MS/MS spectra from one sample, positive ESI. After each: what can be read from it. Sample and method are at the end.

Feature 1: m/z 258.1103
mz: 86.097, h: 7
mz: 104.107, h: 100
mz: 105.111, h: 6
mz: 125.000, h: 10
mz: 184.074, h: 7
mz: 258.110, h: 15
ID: Putatively Glycero-3-phosphocholine (C8H21NO6P, [M]+): OC(CO)COP(=O)(O)OCC[N+](C)(C)C. Eluted at 21 s.
Peaks:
258.110 C8H21NO6P+ (precursor)
184.074 C5H15NO4P+ loss of C3H6O2
125.000 C2H6O4P+
104.107 C5H14NO+
86.097 C5H12N+

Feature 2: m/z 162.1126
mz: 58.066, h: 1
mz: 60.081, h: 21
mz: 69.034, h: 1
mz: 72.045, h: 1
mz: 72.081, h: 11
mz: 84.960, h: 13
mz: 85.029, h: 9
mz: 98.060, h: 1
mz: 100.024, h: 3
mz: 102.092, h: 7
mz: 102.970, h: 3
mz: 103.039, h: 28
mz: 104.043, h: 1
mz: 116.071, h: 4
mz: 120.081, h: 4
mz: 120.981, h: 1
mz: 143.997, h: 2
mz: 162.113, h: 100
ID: The ion is C7H16NO3+. Confidence 0.98. Eluted at 31 s.
Peaks:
162.113 C7H16NO3+ (precursor)
116.071 C5H10NO2+ loss of C2H6O
103.039 C4H7O3+ loss of C3H9N
102.092 C5H12NO+ loss of C2H4O2
98.060 C5H8NO+ loss of C2H8O2
85.029 C4H5O2+ loss of C3H11NO
72.081 C4H10N+ loss of C3H6O3
72.045 C3H6NO+ loss of C4H10O2
69.034 C4H5O+ loss of C3H11NO2
60.081 C3H10N+
58.066 C3H8N+

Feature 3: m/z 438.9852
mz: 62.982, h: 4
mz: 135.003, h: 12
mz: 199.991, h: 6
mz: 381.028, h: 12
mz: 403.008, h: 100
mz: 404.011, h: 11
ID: Unknown. Eluted at 18 s.

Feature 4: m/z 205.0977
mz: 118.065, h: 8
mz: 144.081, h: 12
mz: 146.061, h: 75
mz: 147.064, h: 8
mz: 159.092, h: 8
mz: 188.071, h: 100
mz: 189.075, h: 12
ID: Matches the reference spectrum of Tryptophan. Formula C11H12N2O2, ion [M+H]+, structure NC(Cc1c[nH]c2ccccc12)C(=O)O. The spectrum does not separate it from O=C(O)CNCc1c[nH]c2ccccc12. Eluted at 60 s.
Peaks:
188.071 C11H10NO2+ loss of NH3
159.092 C10H11N2+ loss of CH2O2
146.061 C9H8NO+ loss of C2H5NO
144.081 C10H10N+ loss of CH3NO2
118.065 C8H8N+ loss of C3H5NO2

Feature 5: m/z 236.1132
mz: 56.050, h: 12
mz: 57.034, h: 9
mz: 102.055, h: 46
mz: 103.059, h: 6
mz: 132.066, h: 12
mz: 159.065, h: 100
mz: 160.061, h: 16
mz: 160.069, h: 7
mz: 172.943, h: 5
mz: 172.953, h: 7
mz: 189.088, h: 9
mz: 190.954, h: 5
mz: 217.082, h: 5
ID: The ion is C9H18NO6+. Confidence 1.00. Eluted at 52 s.
Peaks:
160.061 C6H10NO4+ loss of C3H8O2
159.065 C7H11O4+ loss of C2H7NO2
57.034 C3H5O+

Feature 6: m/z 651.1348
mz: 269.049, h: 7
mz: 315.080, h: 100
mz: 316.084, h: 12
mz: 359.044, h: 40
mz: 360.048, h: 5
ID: Not annotated. Eluted at 22 s.

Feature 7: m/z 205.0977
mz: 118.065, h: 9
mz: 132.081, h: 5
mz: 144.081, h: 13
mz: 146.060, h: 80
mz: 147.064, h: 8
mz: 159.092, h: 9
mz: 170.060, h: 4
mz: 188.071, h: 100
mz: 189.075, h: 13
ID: Putatively Tryptophan (C11H12N2O2, [M+H]+): O=C(O)C(N)Cc1c[nH]c2ccccc12 Ambiguous: O=C(O)CNCc1c[nH]c2ccccc12 fits too. Eluted at 70 s.
Peaks:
188.071 C11H10NO2+ loss of NH3
170.060 C11H8NO+ loss of H2O + NH3
159.092 C10H11N2+ loss of CH2O2
146.060 C9H8NO+ loss of C2H5NO
144.081 C10H10N+ loss of CH3NO2
132.081 C9H10N+ loss of C2H3NO2
118.065 C8H8N+ loss of C3H5NO2

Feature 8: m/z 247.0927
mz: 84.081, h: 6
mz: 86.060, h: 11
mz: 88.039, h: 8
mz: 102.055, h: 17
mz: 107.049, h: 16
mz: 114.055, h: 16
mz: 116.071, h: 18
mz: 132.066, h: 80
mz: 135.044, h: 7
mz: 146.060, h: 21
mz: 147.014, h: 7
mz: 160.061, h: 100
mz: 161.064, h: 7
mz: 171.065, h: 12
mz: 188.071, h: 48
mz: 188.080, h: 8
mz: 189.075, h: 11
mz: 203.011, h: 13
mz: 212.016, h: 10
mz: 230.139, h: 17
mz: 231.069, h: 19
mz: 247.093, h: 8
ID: The ion is C9H15N2O6+. Class: Carboxylic acids and derivatives. Confidence 0.97. Eluted at 49 s.
Peaks:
247.093 C9H15N2O6+ (precursor)
171.065 C8H11O4+ loss of CH4N2O2
160.061 C6H10NO4+ loss of C3H5NO2
135.044 C8H7O2+
132.066 C5H10NO3+
116.071 C5H10NO2+
114.055 C5H8NO2+
107.049 C7H7O+
102.055 C4H8NO2+
88.039 C3H6NO2+
86.060 C4H8NO+
84.081 C5H10N+

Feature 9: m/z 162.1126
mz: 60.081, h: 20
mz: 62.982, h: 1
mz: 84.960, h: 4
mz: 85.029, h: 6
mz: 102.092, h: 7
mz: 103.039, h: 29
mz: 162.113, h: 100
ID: The ion is C7H16NO3+. Confidence 1.00. Eluted at 20 s.
Peaks:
162.113 C7H16NO3+ (precursor)
103.039 C4H7O3+ loss of C3H9N
102.092 C5H12NO+ loss of C2H4O2
85.029 C4H5O2+ loss of C3H11NO
60.081 C3H10N+

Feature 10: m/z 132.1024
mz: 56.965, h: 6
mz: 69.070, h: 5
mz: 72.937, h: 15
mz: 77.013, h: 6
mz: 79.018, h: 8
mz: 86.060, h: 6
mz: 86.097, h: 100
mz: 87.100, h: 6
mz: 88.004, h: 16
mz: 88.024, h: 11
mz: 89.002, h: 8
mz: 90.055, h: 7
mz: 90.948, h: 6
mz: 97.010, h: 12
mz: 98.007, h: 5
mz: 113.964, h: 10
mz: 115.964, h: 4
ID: Ion C6H14NO2+, likely [M+H]+ of C6H13NO2; structure open. Confidence 0.94. Eluted at 72 s.
Possible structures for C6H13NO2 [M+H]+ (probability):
Leucine, CC(C)CC(N)C(=O)O 0.13
Isoleucine, CCC(C)C(N)C(=O)O 0.06
Norleucine, CCCCC(N)C(=O)O 0.04
something else 0.77
Peaks:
90.055 C3H8NO2+ loss of C3H6
86.097 C5H12N+ loss of CH2O2
86.060 C4H8NO+ loss of C2H6O
69.070 C5H9+ loss of CH5NO2

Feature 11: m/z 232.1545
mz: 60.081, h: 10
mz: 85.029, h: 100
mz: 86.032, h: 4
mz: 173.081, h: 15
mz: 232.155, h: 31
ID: C11H21NO4, seen as [M+H]+: CAR 4:0. The spectrum gives chain length, not branching or attachment site. Eluted at 51 s.
Peaks:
232.155 C11H22NO4+ (precursor)
173.081 C8H13O4+ loss of C3H9N
85.029 C4H5O2+
60.081 C3H10N+

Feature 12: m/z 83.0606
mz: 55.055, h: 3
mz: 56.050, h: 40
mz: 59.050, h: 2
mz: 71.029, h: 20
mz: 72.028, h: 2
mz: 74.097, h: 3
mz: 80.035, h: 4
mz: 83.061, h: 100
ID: Ion C4H7N2+, likely [M+H]+ of C4H6N2; structure open. Confidence 0.96. Eluted at 36 s.
Possible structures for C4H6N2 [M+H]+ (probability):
Fomepizole, Cc1cn[nH]c1 0.35
4-methylimidazole, Cc1cnc[nH]1 0.06
something else 0.59
Peaks:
83.061 C4H7N2+ (precursor)
56.050 C3H6N+ loss of HCN

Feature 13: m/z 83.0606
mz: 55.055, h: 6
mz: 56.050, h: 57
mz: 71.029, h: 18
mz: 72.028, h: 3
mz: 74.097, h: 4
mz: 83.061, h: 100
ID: Ion C4H7N2+, likely [M+H]+ of C4H6N2; structure open. Confidence 0.97. Eluted at 57 s.
Possible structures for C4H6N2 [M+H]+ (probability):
Fomepizole, Cc1cn[nH]c1 0.35
4-methylimidazole, Cc1cnc[nH]1 0.06
something else 0.59
Peaks:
83.061 C4H7N2+ (precursor)
56.050 C3H6N+ loss of HCN

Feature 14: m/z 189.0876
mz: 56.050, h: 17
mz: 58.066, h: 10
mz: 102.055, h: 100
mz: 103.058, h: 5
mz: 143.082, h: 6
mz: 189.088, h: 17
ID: The ion is C7H13N2O4+. May be an in-source fragment. Confidence 1.00. Eluted at 36 s.
Peaks:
189.088 C7H13N2O4+ (precursor)
143.082 C6H11N2O2+ loss of CH2O2
102.055 C4H8NO2+ loss of C3H5NO2
58.066 C3H8N+
56.050 C3H6N+

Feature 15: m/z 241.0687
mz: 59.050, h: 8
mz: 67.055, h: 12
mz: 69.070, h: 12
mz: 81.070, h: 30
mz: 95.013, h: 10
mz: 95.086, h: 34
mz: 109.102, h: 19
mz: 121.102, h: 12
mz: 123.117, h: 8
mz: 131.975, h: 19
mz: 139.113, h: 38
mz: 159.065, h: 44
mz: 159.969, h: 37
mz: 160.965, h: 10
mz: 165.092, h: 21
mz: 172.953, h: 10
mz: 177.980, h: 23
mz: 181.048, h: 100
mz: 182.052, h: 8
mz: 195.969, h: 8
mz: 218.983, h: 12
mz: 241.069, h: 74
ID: Ion C9H14NaO6+, likely [M+Na]+ of C9H14O6; structure open. Confidence 0.97. Eluted at 65 s.
Possible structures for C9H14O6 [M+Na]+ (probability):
triacetin, CC(=O)OCC(COC(C)=O)OC(C)=O 0.22
dimethyl 3-acetyloxypentanedioate, COC(=O)CC(CC(=O)OC)OC(C)=O 0.06
something else 0.72
Peaks:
241.069 C9H14NaO6+ (precursor)
181.048 C7H10NaO4+ loss of C2H4O2
159.065 C7H11O4+ loss of C2H3NaO2
95.086 C7H11+
95.013 C5H3O2+
81.070 C6H9+
69.070 C5H9+
67.055 C5H7+
59.050 C3H7O+

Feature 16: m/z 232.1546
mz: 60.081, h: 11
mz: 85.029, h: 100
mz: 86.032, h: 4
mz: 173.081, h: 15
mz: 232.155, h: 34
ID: CAR 4:0, C11H21NO4, [M+H]+ (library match). Branching and the place of the chain on the backbone are not determined. Eluted at 40 s.
Peaks:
232.155 C11H22NO4+ (precursor)
173.081 C8H13O4+ loss of C3H9N
85.029 C4H5O2+
60.081 C3H10N+

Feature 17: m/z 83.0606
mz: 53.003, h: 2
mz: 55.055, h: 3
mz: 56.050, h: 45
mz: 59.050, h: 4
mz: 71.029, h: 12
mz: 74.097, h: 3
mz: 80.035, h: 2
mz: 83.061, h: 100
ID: Ion C4H7N2+, likely [M+H]+ of C4H6N2; structure open. Confidence 0.97. Eluted at 67 s.
Possible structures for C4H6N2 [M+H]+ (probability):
Fomepizole, Cc1cn[nH]c1 0.35
4-methylimidazole, Cc1cnc[nH]1 0.06
something else 0.59
Peaks:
83.061 C4H7N2+ (precursor)
56.050 C3H6N+ loss of HCN

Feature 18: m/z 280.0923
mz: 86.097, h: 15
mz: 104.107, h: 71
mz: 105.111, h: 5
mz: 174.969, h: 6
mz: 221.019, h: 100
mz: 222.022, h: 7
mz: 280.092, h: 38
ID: [M+Na]+ of C8H20NO6P: Glycero-3-phosphocholine, C[N+](C)(C)CCOP(=O)([O-])OCC(O)CO. Confidence 0.96. Eluted at 41 s.
Possible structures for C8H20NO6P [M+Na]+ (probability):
Glycero-3-phosphocholine, C[N+](C)(C)CCOP(=O)([O-])OCC(O)CO 0.96
something else 0.04
Peaks:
280.092 C8H20NNaO6P+ (precursor)
221.019 C5H11NaO6P+ from *CCOP(=O)([O-])OCC(O)CO
104.107 C5H14NO+ choline
86.097 C5H12N+

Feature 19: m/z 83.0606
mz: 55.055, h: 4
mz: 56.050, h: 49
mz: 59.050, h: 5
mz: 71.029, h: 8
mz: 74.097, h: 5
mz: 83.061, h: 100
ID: Ion C4H7N2+, likely [M+H]+ of C4H6N2; structure open. Confidence 0.97. Eluted at 77 s.
Possible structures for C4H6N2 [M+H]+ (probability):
Fomepizole, Cc1cn[nH]c1 0.35
4-methylimidazole, Cc1cnc[nH]1 0.06
something else 0.59
Peaks:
83.061 C4H7N2+ (precursor)
56.050 C3H6N+ loss of HCN

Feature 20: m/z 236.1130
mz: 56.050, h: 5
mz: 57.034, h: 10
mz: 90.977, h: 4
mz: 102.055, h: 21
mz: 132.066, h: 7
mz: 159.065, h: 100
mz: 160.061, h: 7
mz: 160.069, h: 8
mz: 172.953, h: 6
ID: The ion is C9H18NO6+. Confidence 1.00. Eluted at 74 s.
Peaks:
160.061 C6H10NO4+ loss of C3H8O2
159.065 C7H11O4+ loss of C2H7NO2
57.034 C3H5O+

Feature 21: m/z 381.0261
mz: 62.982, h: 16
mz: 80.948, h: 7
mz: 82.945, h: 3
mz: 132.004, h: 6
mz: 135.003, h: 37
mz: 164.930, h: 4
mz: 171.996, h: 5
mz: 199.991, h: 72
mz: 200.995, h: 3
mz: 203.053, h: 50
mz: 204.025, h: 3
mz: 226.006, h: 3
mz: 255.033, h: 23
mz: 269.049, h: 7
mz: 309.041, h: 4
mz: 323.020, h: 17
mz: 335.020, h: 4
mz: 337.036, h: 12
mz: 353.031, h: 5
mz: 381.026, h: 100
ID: Unknown. Eluted at 17 s.

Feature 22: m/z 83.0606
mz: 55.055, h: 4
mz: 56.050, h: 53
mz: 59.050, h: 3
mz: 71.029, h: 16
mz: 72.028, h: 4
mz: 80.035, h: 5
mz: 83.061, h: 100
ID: Ion C4H7N2+, likely [M+H]+ of C4H6N2; structure open. Confidence 0.97. Eluted at 46 s.
Possible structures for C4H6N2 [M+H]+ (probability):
Fomepizole, Cc1cn[nH]c1 0.35
4-methylimidazole, Cc1cnc[nH]1 0.06
something else 0.59
Peaks:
83.061 C4H7N2+ (precursor)
56.050 C3H6N+ loss of HCN

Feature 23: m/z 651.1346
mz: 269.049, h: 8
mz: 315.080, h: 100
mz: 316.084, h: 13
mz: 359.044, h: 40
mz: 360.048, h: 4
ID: Unassigned. Eluted at 35 s.

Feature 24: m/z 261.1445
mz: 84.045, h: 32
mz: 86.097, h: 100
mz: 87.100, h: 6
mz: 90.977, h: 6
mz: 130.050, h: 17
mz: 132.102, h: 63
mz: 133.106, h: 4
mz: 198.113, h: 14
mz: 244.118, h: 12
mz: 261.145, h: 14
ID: Putatively gamma-Glutamylleucine (C11H20N2O5, [M+H]+): CC(C)CC(NC(=O)CCC(N)C(=O)O)C(=O)O Regioisomers cannot be ruled out by MS2. Eluted at 60 s.
Peaks:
261.145 C11H21N2O5+ (precursor)
244.118 C11H18NO5+ loss of NH3
198.113 C10H16NO3+ loss of CH5NO2
132.102 C6H14NO2+
130.050 C5H8NO3+
86.097 C5H12N+
84.045 C4H6NO+

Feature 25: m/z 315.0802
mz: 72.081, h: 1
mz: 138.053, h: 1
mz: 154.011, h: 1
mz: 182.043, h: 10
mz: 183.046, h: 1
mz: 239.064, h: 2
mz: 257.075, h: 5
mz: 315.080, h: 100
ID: [M+Na]+ of EDTA (C10H16N2O8); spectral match. O=C(O)CN(CCN(CC(=O)O)CC(=O)O)CC(=O)O. Eluted at 27 s.
Peaks:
315.080 C10H16N2NaO8+ (precursor)
257.075 C8H14N2NaO6+ loss of C2H2O2
239.064 C8H12N2NaO5+ loss of C2H4O3
182.043 C6H9NNaO4+
154.011 C4H5NNaO4+
138.053 C5H9NNaO2+
72.081 C4H10N+

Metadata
Sample origin: Mus musculus
Acquired on: Q Exactive
Preparation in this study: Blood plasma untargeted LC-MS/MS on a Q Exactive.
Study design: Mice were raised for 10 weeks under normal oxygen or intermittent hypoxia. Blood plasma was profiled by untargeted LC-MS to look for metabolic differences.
Run details: material: blood plasma; time: 10 weeks
Data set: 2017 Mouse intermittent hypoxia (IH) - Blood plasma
Keywords: intermittent hypoxia, Blood plasma
Repository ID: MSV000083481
